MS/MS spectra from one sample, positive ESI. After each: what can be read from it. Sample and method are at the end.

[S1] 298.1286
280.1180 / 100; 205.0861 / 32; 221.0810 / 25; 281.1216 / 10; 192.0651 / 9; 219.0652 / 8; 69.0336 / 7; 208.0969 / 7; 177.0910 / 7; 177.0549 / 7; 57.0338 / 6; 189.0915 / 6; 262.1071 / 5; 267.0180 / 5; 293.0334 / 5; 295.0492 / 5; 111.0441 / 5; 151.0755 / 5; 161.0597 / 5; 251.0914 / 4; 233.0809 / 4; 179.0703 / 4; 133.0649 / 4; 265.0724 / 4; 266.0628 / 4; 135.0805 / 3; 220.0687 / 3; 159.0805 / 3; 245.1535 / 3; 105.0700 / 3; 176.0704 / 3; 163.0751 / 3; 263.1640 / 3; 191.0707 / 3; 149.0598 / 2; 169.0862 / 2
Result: Ion C14H20NO6+, likely [M+H]+ of C14H19NO6; structure open. Confidence 0.72. tR 206 s.
Candidates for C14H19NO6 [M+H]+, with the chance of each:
- Triticone E, CCC=C1C=CC(=O)C(O)C12C(=O)N(OC)C(C)(O)C2O: 33%
- other: 67%
Annotated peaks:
- 57.0338 C3H5O+
- 69.0336 C4H5O+
- 111.0441 C6H7O2+
- 151.0755 C9H11O2+
- 161.0597 C10H9O2+
- 177.0549 C10H9O3+
- 177.0910 C11H13O2+
- 179.0703 C10H11O3+
- 189.0915 C12H13O2+
- 192.0651 C10H10NO3+
- 205.0861 C12H13O3+ (loss of C2H7NO3)
- 208.0969 C11H14NO3+ (loss of C3H6O3)
- 219.0652 C12H11O4+ (loss of C2H9NO2)
- 221.0810 C12H13O4+ (loss of C2H7NO2)
- 233.0809 C13H13O4+ (loss of CH7NO2)
- 251.0914 C13H15O5+ (loss of CH5NO)
- 262.1071 C14H16NO4+ (loss of 2 H2O)
- 280.1180 C14H18NO5+ (loss of H2O)

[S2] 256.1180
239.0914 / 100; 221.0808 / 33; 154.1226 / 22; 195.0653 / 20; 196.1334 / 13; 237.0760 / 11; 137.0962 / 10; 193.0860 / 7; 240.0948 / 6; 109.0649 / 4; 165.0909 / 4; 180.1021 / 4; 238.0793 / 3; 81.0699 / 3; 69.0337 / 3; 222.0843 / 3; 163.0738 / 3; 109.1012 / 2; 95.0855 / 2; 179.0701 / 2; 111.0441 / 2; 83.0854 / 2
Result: Ion formula C12H18NO5+; adduct and structure open. Confidence 1.00. tR 210 s.
Annotated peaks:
- 109.0649 C7H9O+
- 137.0962 C9H13O+
- 154.1226 C9H16NO+
- 165.0909 C10H13O2+ (loss of C2H5NO3)
- 180.1021 C10H14NO2+ (loss of C2H4O3)
- 193.0860 C11H13O3+ (loss of CH5NO2)
- 195.0653 C10H11O4+ (loss of C2H7NO)
- 221.0808 C12H13O4+ (loss of H2O + NH3)
- 239.0914 C12H15O5+ (loss of NH3)

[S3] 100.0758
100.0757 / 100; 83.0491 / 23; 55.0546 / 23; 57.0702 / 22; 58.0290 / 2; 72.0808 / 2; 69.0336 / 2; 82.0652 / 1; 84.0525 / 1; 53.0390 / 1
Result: Ion formula C5H10NO+; adduct and structure open. Confidence 1.00. tR 210 s.
Annotated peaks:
- 55.0546 C4H7+ (loss of CH3NO)
- 57.0702 C4H9+ (loss of HNCO)
- 58.0290 C2H4NO+ (loss of C3H6)
- 69.0336 C4H5O+ (loss of CH5N)
- 72.0808 C4H10N+ (loss of CO)
- 83.0491 C5H7O+ (loss of NH3)
- 100.0757 precursor

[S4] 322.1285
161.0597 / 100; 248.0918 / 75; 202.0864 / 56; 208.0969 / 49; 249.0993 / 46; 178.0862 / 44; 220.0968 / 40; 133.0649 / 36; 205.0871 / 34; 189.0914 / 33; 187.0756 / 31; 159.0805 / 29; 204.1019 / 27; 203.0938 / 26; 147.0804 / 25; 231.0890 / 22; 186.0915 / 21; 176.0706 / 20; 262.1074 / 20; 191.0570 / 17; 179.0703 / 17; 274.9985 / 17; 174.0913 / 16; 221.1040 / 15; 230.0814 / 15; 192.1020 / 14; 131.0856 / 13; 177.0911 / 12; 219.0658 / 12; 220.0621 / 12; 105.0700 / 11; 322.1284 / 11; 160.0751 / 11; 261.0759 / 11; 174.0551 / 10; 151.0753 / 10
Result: Ion formula C16H20NO6+; adduct and structure open. Confidence 0.99. tR 211 s.
Annotated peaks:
- 105.0700 C8H9+
- 131.0856 C10H11+
- 133.0649 C9H9O+
- 147.0804 C10H11O+
- 151.0753 C9H11O2+
- 159.0805 C11H11O+
- 160.0751 C10H10NO+
- 161.0597 C10H9O2+
- 174.0551 C10H8NO2+
- 174.0913 C11H12NO+
- 176.0706 C10H10NO2+
- 177.0911 C11H13O2+
- 178.0862 C10H12NO2+
- 179.0703 C10H11O3+
- 186.0915 C12H12NO+
- 187.0756 C12H11O2+
- 189.0914 C12H13O2+
- 191.0570 C10H9NO3+•
- 192.1020 C11H14NO2+
- 202.0864 C12H12NO2+
- 203.0938 C12H13NO2+•
- 204.1019 C12H14NO2+
- 208.0969 C11H14NO3+
- 219.0658 C12H11O4+
- 220.0968 C12H14NO3+
- 221.1040 C12H15NO3+•
- 230.0814 C13H12NO3+ (loss of C3H8O3)
- 231.0890 C13H13NO3+•
- 248.0918 C13H14NO4+ (loss of C3H6O2)
- 249.0993 C13H15NO4+•
- 261.0759 C14H13O5+ (loss of C2H7NO)
- 262.1074 C14H16NO4+ (loss of C2H4O2)
- 322.1284 precursor

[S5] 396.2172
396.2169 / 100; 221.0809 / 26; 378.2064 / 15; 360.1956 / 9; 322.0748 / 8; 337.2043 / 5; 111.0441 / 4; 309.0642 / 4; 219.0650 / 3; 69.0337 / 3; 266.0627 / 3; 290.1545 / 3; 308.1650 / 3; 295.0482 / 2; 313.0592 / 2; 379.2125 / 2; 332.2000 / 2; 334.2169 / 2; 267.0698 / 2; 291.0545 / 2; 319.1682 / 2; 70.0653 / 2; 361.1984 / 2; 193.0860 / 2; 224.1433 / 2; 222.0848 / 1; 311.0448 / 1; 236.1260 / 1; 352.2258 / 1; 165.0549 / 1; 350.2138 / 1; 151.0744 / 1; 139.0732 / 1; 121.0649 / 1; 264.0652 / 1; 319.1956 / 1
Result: Tentative composition C24H30NO4+. Confidence 0.83. tR 211 s.
Annotated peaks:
- 69.0337 C4H5O+
- 70.0653 C4H8N+
- 111.0441 C6H7O2+
- 121.0649 C8H9O+
- 151.0744 C9H11O2+
- 165.0549 C9H9O3+
- 193.0860 C11H13O3+
- 219.0650 C12H11O4+
- 221.0809 C12H13O4+
- 224.1433 C16H18N+
- 290.1545 C20H20NO+
- 308.1650 C20H22NO2+ (loss of C4H8O2)
- 319.1682 C22H23O2+ (loss of C2H7NO2)
- 332.2000 C23H26NO+ (loss of CH2O2 + H2O)
- 334.2169 C23H28NO+ (loss of CH2O3)
- 337.2043 C22H27NO2+•
- 360.1956 C24H26NO2+ (loss of 2 H2O)
- 378.2064 C24H28NO3+ (loss of H2O)
- 396.2169 precursor

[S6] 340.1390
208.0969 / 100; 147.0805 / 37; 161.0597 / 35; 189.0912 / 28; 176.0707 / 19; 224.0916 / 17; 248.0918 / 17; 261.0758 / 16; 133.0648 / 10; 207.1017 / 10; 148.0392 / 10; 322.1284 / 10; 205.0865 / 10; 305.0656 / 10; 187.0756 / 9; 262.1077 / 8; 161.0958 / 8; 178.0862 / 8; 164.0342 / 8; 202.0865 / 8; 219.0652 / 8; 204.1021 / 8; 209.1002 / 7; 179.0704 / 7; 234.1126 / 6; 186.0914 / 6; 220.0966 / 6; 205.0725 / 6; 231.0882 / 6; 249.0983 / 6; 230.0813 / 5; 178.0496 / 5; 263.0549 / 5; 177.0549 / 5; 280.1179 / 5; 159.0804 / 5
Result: Ion C16H22NO7+, likely [M+H]+ of C16H21NO7; structure open. Confidence 0.98. tR 211 s.
Annotated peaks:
- 133.0648 C9H9O+
- 147.0805 C10H11O+
- 148.0392 C8H6NO2+
- 159.0804 C11H11O+
- 161.0597 C10H9O2+
- 161.0958 C11H13O+
- 164.0342 C8H6NO3+
- 176.0707 C10H10NO2+
- 177.0549 C10H9O3+
- 178.0496 C9H8NO3+
- 178.0862 C10H12NO2+
- 179.0704 C10H11O3+
- 186.0914 C12H12NO+
- 187.0756 C12H11O2+
- 189.0912 C12H13O2+
- 202.0865 C12H12NO2+
- 204.1021 C12H14NO2+
- 205.0865 C12H13O3+
- 207.1017 C12H15O3+
- 208.0969 C11H14NO3+
- 219.0652 C12H11O4+
- 220.0966 C12H14NO3+
- 224.0916 C11H14NO4+
- 230.0813 C13H12NO3+
- 234.1126 C13H16NO3+
- 248.0918 C13H14NO4+ (loss of C3H8O3)
- 261.0758 C14H13O5+ (loss of C2H9NO2)
- 262.1077 C14H16NO4+ (loss of C2H6O3)
- 263.0549 C13H11O6+ (loss of C3H11NO)
- 280.1179 C14H18NO5+ (loss of C2H4O2)
- 322.1284 C16H20NO6+ (loss of H2O)

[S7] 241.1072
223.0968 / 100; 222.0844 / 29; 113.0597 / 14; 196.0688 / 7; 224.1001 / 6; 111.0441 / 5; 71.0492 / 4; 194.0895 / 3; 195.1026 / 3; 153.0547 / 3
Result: Ion C12H17O5+, likely [M+H]+ of C12H16O5; structure open. Confidence 0.96. tR 214 s.
Annotated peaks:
- 111.0441 C6H7O2+
- 113.0597 C6H9O2+
- 223.0968 C12H15O4+ (loss of H2O)

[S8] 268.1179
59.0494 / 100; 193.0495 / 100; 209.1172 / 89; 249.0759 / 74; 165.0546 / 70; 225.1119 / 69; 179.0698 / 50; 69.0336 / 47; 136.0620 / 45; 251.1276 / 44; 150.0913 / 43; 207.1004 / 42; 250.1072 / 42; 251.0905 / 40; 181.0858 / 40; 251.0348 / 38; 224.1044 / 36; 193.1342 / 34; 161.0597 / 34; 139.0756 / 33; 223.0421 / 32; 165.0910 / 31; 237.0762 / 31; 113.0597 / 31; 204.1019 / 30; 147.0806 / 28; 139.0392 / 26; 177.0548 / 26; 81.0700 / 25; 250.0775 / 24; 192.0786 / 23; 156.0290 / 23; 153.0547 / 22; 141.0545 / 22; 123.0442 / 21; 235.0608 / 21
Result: Ion formula C13H18NO5+; adduct and structure open. Confidence 0.90. tR 215 s.
Annotated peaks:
- 59.0494 C3H7O+
- 69.0336 C4H5O+
- 81.0700 C6H9+
- 113.0597 C6H9O2+
- 123.0442 C7H7O2+
- 139.0392 C7H7O3+
- 139.0756 C8H11O2+
- 141.0545 C7H9O3+
- 147.0806 C10H11O+
- 150.0913 C9H12NO+
- 153.0547 C8H9O3+
- 156.0290 C6H6NO4+
- 161.0597 C10H9O2+
- 165.0546 C9H9O3+
- 165.0910 C10H13O2+
- 177.0548 C10H9O3+ (loss of C3H9NO2)
- 179.0698 C10H11O3+ (loss of C3H7NO2)
- 181.0858 C10H13O3+ (loss of C3H5NO2)
- 192.0786 C11H12O3+•
- 193.0495 C10H9O4+ (loss of C3H9NO)
- 204.1019 C12H14NO2+ (loss of CH2O2 + H2O)
- 209.1172 C12H17O3+ (loss of CHNO2)
- 224.1044 C12H16O4+•
- 225.1119 C12H17O4+ (loss of HNCO)
- 237.0762 C12H13O5+ (loss of CH5N)
- 250.1072 C13H16NO4+ (loss of H2O)
- 251.0905 C13H15O5+ (loss of NH3)

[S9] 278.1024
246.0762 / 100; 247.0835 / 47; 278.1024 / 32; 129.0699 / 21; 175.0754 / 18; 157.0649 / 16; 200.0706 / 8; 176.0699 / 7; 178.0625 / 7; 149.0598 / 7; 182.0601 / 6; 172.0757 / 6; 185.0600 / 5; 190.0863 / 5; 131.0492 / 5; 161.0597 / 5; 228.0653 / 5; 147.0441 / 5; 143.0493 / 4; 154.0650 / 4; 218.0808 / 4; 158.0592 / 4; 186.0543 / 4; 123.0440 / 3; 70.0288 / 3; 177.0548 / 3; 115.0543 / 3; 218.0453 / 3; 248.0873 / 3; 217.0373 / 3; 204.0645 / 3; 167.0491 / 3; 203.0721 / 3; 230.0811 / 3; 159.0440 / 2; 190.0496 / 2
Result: Ion C14H16NO5+, likely [M+H]+ of C14H15NO5; structure open. Confidence 0.93. tR 216 s.
Annotated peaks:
- 129.0699 C10H9+
- 131.0492 C9H7O+
- 143.0493 C10H7O+
- 147.0441 C9H7O2+
- 149.0598 C9H9O2+
- 157.0649 C11H9O+
- 161.0597 C10H9O2+
- 172.0757 C11H10NO+
- 175.0754 C11H11O2+
- 176.0699 C10H10NO2+
- 182.0601 C12H8NO+ (loss of C2H8O4)
- 185.0600 C12H9O2+ (loss of C2H7NO3)
- 190.0863 C11H12NO2+ (loss of C3H4O3)
- 200.0706 C12H10NO2+ (loss of C2H6O3)
- 228.0653 C13H10NO3+ (loss of CH6O2)
- 246.0762 C13H12NO4+ (loss of CH4O)
- 247.0835 C13H13NO4+•
- 278.1024 precursor

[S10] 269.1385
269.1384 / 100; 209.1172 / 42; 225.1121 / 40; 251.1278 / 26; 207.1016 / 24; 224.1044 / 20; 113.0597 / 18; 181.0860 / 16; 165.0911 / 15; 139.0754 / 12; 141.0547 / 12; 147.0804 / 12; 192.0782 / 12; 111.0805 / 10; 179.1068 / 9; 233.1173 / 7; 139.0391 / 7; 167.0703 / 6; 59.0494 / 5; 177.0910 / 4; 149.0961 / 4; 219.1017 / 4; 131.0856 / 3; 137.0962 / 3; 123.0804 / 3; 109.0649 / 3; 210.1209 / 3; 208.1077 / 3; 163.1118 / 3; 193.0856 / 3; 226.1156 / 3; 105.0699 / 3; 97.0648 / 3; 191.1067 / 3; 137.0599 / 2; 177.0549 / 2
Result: Ion formula C14H21O5+; adduct and structure open. Confidence 1.00. tR 217 s.
Annotated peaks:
- 59.0494 C3H7O+
- 97.0648 C6H9O+
- 105.0699 C8H9+
- 109.0649 C7H9O+
- 111.0805 C7H11O+
- 113.0597 C6H9O2+
- 123.0804 C8H11O+
- 131.0856 C10H11+
- 137.0599 C8H9O2+
- 137.0962 C9H13O+
- 139.0391 C7H7O3+
- 139.0754 C8H11O2+
- 141.0547 C7H9O3+
- 147.0804 C10H11O+
- 149.0961 C10H13O+
- 163.1118 C11H15O+
- 165.0911 C10H13O2+
- 167.0703 C9H11O3+
- 177.0910 C11H13O2+ (loss of C3H8O3)
- 179.1068 C11H15O2+ (loss of C3H6O3)
- 181.0860 C10H13O3+ (loss of C4H8O2)
- 191.1067 C12H15O2+ (loss of C2H6O3)
- 192.0782 C11H12O3+•
- 193.0856 C11H13O3+ (loss of C3H8O2)
- 207.1016 C12H15O3+ (loss of C2H6O2)
- 209.1172 C12H17O3+ (loss of C2H4O2)
- 219.1017 C13H15O3+ (loss of CH6O2)
- 224.1044 C12H16O4+•
- 225.1121 C12H17O4+ (loss of C2H4O)
- 233.1173 C14H17O3+ (loss of 2 H2O)
- 251.1278 C14H19O4+ (loss of H2O)
- 269.1384 precursor

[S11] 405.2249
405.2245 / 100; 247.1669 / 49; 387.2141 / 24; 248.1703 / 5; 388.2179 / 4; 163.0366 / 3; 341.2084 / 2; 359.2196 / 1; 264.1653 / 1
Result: Ion C21H34NaO6+, likely [M+Na]+ of C21H34O6; structure open. Class: Prenol lipids. Confidence 0.93. tR 217 s.
Annotated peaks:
- 163.0366 C7H8NaO3+
- 247.1669 C14H24NaO2+
- 341.2084 C20H30NaO3+ (loss of CH2O2 + H2O)
- 387.2141 C21H32NaO5+ (loss of H2O)
- 405.2245 precursor

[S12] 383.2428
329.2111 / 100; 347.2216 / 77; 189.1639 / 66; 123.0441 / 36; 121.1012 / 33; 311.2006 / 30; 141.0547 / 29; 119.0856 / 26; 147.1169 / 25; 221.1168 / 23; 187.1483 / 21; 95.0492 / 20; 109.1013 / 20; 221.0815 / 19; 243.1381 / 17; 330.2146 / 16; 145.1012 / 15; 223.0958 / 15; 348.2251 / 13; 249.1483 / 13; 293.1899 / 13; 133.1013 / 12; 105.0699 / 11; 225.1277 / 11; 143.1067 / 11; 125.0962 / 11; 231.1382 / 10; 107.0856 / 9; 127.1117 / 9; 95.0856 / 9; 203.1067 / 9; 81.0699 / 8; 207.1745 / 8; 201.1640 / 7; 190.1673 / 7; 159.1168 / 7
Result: Ion formula C21H35O6+; adduct and structure open. Class: Prenol lipids. Confidence 1.00. tR 218 s.
Annotated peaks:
- 81.0699 C6H9+
- 95.0492 C6H7O+
- 95.0856 C7H11+
- 105.0699 C8H9+
- 107.0856 C8H11+
- 109.1013 C8H13+
- 119.0856 C9H11+
- 123.0441 C7H7O2+
- 125.0962 C8H13O+
- 127.1117 C8H15O+
- 133.1013 C10H13+
- 141.0547 C7H9O3+
- 143.1067 C8H15O2+
- 145.1012 C11H13+
- 147.1169 C11H15+
- 159.1168 C12H15+
- 187.1483 C14H19+
- 189.1639 C14H21+
- 201.1640 C15H21+
- 203.1067 C13H15O2+
- 207.1745 C14H23O+
- 221.1168 C13H17O3+
- 223.0958 C12H15O4+
- 249.1483 C15H21O3+
- 293.1899 C21H25O+ (loss of H10O5)
- 311.2006 C21H27O2+ (loss of H8O4)
- 329.2111 C21H29O3+ (loss of 3 H2O)
- 347.2216 C21H31O4+ (loss of 2 H2O)

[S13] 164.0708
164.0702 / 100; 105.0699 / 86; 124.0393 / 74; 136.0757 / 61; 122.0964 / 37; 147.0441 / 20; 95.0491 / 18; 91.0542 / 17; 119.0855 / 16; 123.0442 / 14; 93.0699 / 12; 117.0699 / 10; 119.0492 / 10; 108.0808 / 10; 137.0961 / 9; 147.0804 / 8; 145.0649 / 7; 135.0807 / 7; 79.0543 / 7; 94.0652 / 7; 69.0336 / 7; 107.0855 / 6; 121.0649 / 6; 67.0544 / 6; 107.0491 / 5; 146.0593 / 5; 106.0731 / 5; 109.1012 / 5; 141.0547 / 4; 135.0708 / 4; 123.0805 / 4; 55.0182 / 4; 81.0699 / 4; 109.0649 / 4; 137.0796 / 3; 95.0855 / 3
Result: Ion formula C9H10NO2+; adduct and structure open. Confidence 1.00. tR 219 s.
Candidates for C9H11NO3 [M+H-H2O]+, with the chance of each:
- Tyrosine, NC(Cc1ccc(O)cc1)C(=O)O: 14%
- other: 86%
Annotated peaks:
- 55.0182 C3H3O+
- 67.0544 C5H7+ (loss of C4H3NO2)
- 69.0336 C4H5O+ (loss of C5H5NO)
- 79.0543 C6H7+ (loss of C3H3NO2)
- 81.0699 C6H9+ (loss of C3HNO2)
- 91.0542 C7H7+ (loss of C2H3NO2)
- 93.0699 C7H9+ (loss of C2HNO2)
- 94.0652 C6H8N+ (loss of C3H2O2)
- 95.0491 C6H7O+ (loss of C3H3NO)
- 105.0699 C8H9+ (loss of CHNO2)
- 107.0491 C7H7O+ (loss of C2H3NO)
- 108.0808 C7H10N+ (loss of C2O2)
- 109.0649 C7H9O+ (loss of C2HNO)
- 119.0492 C8H7O+ (loss of CH3NO)
- 121.0649 C8H9O+ (loss of HNCO)
- 123.0442 C7H7O2+ (loss of C2H3N)
- 124.0393 C6H6NO2+ (loss of C3H4)
- 136.0757 C8H10NO+ (loss of CO)
- 146.0593 C9H8NO+ (loss of H2O)
- 147.0441 C9H7O2+ (loss of NH3)
- 164.0702 precursor

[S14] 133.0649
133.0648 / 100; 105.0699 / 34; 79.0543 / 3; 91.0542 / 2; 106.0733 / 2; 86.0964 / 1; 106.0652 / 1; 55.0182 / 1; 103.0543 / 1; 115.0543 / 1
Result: Ion formula C9H9O+; adduct and structure open. May be an in-source fragment. Confidence 1.00. tR 219 s.
Annotated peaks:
- 79.0543 C6H7+ (loss of C3H2O)
- 91.0542 C7H7+ (loss of C2H2O)
- 105.0699 C8H9+ (loss of CO)
- 133.0648 precursor

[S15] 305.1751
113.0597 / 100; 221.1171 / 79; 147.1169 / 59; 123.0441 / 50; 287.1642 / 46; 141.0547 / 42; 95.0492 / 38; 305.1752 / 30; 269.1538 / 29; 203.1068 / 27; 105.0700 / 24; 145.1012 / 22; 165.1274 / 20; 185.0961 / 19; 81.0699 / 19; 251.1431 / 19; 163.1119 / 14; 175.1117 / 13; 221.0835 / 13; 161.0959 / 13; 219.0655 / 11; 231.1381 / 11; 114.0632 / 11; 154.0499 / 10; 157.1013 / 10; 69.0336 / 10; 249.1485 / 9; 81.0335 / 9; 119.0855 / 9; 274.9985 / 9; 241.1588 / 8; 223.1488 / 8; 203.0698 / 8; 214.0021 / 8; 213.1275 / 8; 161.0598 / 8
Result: Ion formula C18H25O4+; adduct and structure open. Confidence 1.00. tR 219 s.
Annotated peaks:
- 69.0336 C4H5O+
- 81.0335 C5H5O+
- 81.0699 C6H9+
- 95.0492 C6H7O+
- 105.0700 C8H9+
- 113.0597 C6H9O2+
- 119.0855 C9H11+
- 123.0441 C7H7O2+
- 141.0547 C7H9O3+
- 145.1012 C11H13+
- 147.1169 C11H15+
- 157.1013 C12H13+
- 161.0598 C10H9O2+
- 161.0959 C11H13O+
- 163.1119 C11H15O+
- 165.1274 C11H17O+
- 175.1117 C12H15O+
- 185.0961 C13H13O+
- 203.0698 C12H11O3+
- 203.1068 C13H15O2+
- 213.1275 C15H17O+ (loss of C3H8O3)
- 219.0655 C12H11O4+ (loss of C6H14)
- 221.1171 C13H17O3+ (loss of C5H8O)
- 223.1488 C17H19+ (loss of CH6O4)
- 231.1381 C15H19O2+ (loss of C3H6O2)
- 241.1588 C17H21O+ (loss of CH2O2 + H2O)
- 249.1485 C15H21O3+ (loss of C3H4O)
- 251.1431 C18H19O+ (loss of 3 H2O)
- 269.1538 C18H21O2+ (loss of 2 H2O)
- 287.1642 C18H23O3+ (loss of H2O)
- 305.1752 precursor

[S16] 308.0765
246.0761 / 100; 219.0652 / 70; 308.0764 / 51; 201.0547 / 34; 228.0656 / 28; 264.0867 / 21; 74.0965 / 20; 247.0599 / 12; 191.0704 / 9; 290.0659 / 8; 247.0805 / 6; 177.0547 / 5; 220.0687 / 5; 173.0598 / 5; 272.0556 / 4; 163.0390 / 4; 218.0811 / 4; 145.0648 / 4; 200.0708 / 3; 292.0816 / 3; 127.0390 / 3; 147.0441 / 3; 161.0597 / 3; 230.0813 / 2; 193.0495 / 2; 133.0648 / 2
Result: Ion C14H14NO7+, likely [M+H]+ of C14H13NO7; structure open. Confidence 0.91. tR 221 s.
Annotated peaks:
- 163.0390 C9H7O3+
- 173.0598 C11H9O2+
- 177.0547 C10H9O3+
- 191.0704 C11H11O3+
- 201.0547 C12H9O3+
- 219.0652 C12H11O4+ (loss of C2H3NO3)
- 228.0656 C13H10NO3+ (loss of CH4O4)
- 246.0761 C13H12NO4+ (loss of CH2O3)
- 247.0599 C13H11O5+ (loss of CH3NO2)
- 264.0867 C13H14NO5+ (loss of CO2)
- 272.0556 C14H10NO5+ (loss of 2 H2O)
- 290.0659 C14H12NO6+ (loss of H2O)
- 308.0764 precursor

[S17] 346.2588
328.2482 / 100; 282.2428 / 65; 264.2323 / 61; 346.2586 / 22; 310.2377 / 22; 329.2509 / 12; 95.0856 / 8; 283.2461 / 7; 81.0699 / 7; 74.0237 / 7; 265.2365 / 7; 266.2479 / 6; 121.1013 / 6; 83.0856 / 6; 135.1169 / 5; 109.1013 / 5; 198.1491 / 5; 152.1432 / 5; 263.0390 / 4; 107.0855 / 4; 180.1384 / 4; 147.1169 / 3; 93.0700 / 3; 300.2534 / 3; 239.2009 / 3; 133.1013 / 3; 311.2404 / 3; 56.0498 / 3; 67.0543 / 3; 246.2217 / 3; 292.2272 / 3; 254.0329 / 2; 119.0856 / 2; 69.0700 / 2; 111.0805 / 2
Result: Ion C18H36NO5+, likely [M+H]+ of C18H35NO5; structure open. Confidence 0.98. tR 221 s.
Annotated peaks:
- 74.0237 C2H4NO2+
- 81.0699 C6H9+
- 83.0856 C6H11+
- 95.0856 C7H11+
- 109.1013 C8H13+
- 135.1169 C10H15+
- 152.1432 C10H18N+
- 198.1491 C11H20NO2+
- 264.2323 C17H30NO+ (loss of CH6O4)
- 266.2479 C17H32NO+ (loss of CH4O4)
- 282.2428 C17H32NO2+ (loss of CH2O2 + H2O)
- 310.2377 C18H32NO3+ (loss of 2 H2O)
- 328.2482 C18H34NO4+ (loss of H2O)
- 346.2586 precursor

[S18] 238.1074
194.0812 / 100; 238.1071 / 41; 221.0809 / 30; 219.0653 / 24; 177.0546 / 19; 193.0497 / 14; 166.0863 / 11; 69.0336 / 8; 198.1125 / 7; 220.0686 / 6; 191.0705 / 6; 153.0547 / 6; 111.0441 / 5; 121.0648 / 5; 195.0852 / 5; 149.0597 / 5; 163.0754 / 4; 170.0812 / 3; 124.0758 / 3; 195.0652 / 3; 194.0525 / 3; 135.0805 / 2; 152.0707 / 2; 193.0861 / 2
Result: Ion formula C12H16NO4+; adduct and structure open. Confidence 0.98. tR 222 s.
Annotated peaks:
- 69.0336 C4H5O+
- 111.0441 C6H7O2+
- 121.0648 C8H9O+
- 149.0597 C9H9O2+ (loss of C3H7NO2)
- 153.0547 C8H9O3+ (loss of C4H7NO)
- 163.0754 C10H11O2+ (loss of C2H5NO2)
- 166.0863 C9H12NO2+ (loss of C3H4O2)
- 177.0546 C10H9O3+ (loss of C2H7NO)
- 191.0705 C11H11O3+ (loss of CH5NO)
- 193.0497 C10H9O4+ (loss of C2H7N)
- 194.0812 C10H12NO3+ (loss of C2H4O)
- 221.0809 C12H13O4+ (loss of NH3)
- 238.1071 precursor

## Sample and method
Organism: Alternaria
Instrument: Q Exactive
Time: 3 weeks
Material: fungal culture extract
Extract: ethyl acetate
Method: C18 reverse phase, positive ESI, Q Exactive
Title: Chemical and Genetic Fungal Diversity
Keywords: LCMS, ALTERNARIA
MassIVE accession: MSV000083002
